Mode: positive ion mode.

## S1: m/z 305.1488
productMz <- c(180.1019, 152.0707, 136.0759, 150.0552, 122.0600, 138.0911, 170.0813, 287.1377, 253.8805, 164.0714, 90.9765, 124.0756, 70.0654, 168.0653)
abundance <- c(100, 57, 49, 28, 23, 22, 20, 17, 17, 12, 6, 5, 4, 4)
ion <- c("C10H14NO2+", "C8H10NO2+", "C8H10NO+", "C8H8NO2+", "C7H8NO+", "C8H12NO+", "C8H12NO3+", "C16H19N2O3+ loss of H2O", NA, "C9H10NO2+", NA, "C7H10NO+", "C4H8N+", "C8H10NO3+")
Which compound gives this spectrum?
Ion formula probably C16H21N2O4+. Another ion of the same compound would help confirm this. Estimated probability 0.66. tR 2.2 min.

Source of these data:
Sample origin: Mus musculus
Acquired on: Q Exactive
Preparation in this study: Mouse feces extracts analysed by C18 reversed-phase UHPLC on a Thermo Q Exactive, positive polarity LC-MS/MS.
Sample: material: feces; genotype: Fpr1 knockout; medium: high-fat diet
Study: SEED - Fpr1
